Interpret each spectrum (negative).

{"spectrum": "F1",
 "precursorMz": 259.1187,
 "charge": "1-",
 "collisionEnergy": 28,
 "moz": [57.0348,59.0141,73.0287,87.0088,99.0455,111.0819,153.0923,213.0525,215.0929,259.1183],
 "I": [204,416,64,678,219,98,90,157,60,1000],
 "label": ["C3H5O-","C2H3O2-","C3H5O2-","C3H3O3-","C5H7O2-","C7H11O-","C9H13O2-","","C10H15O5- loss of C2H4O","precursor"]}
-> The ion is C12H19O6-. It comes off at 5.5 min.

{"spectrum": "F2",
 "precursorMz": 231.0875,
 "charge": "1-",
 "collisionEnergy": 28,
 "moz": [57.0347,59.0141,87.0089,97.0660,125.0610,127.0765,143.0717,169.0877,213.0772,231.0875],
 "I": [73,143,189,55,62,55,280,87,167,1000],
 "label": ["C3H5O-","C2H3O2-","C3H3O3-","C6H9O-","C7H9O2-","C7H11O2-","C7H11O3- loss of C3H4O3","C9H13O3- loss of CH2O3","C10H13O5- loss of H2O","precursor"]}
-> The ion is C10H15O6-. It comes off at 5.5 min.

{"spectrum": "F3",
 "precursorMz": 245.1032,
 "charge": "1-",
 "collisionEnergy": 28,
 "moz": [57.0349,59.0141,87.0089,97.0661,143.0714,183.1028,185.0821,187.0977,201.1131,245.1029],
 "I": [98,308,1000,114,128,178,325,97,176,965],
 "label": ["C3H5O-","C2H3O2-","C3H3O3-","C6H9O-","C7H11O3-","C10H15O3- loss of CH2O3","C9H13O4- loss of C2H4O2","C9H15O4- loss of C2H2O2","C10H17O4- loss of CO2","precursor"]}
-> The ion is C11H17O6-. It comes off at 5.5 min.

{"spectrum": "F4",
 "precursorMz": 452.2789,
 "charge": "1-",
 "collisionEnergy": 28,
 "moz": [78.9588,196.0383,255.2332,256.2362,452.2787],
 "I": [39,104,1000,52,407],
 "label": ["","C5H11NO5P-","C16H31O2-","","precursor"]}
-> lysophosphatidylethanolamine; LPE 16:0; C21H44NO7P; [M-H]-. It comes off at 5.5 min.

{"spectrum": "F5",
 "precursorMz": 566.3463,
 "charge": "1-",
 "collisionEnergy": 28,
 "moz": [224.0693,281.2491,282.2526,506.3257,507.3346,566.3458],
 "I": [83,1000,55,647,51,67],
 "label": ["C7H15NO5P-","C18H33O2-","","C25H49NO7P- loss of C2H4O2","","precursor"]}
-> LPC 18:1, C26H52NO7P, [M+HCOO]-; lysophosphatidylcholine by its class-specific fragments. The chain is known only by its carbons and double bonds. It comes off at 5.5 min.

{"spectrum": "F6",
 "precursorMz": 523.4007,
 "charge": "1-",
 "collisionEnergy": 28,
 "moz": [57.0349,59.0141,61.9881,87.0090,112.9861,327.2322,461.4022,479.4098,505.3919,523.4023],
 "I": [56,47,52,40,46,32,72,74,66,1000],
 "label": ["C3H5O-","C2H3O2-","","C3H3O3-","","","C30H53O3- loss of CH2O3","C30H55O4- loss of CO2","C31H53O5- loss of H2O","precursor"]}
-> Ion formula probably C31H55O6-. It comes off at 5.5 min.

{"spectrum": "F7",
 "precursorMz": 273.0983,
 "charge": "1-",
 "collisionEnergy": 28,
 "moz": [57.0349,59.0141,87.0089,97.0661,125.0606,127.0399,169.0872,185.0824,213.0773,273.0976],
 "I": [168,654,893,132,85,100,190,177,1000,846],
 "label": ["C3H5O-","C2H3O2-","C3H3O3-","C6H9O-","C7H9O2-","C6H7O3-","C9H13O3-","C9H13O4- loss of C3H4O3","C10H13O5- loss of C2H4O2","precursor"]}
-> The ion is C12H17O7-. It comes off at 5.6 min.

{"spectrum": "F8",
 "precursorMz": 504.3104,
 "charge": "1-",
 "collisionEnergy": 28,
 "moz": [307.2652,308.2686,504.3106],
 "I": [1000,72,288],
 "label": ["C20H35O2-","","precursor"]}
-> Level 3: LPE 20:2 | C25H48NO7P | [M-H]-. It comes off at 5.6 min.

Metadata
Source: Mus musculus
Mass spectrometer: Thermo Q Exactive HF hybrid Orbitrap
Preparation in this study: Liver homogenised in PBS, SPLASH internal standards, Bligh-Dyer extraction, resuspended in methanol:chloroform 9:1; Vanquish UHPLC with Q Exactive HF, data-dependent acquisition, positive and negative ESI.
Study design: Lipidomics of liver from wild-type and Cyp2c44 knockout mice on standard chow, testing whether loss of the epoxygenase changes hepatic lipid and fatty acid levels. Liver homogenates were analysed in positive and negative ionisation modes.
Material: liver
Medium: standard chow diet
Project: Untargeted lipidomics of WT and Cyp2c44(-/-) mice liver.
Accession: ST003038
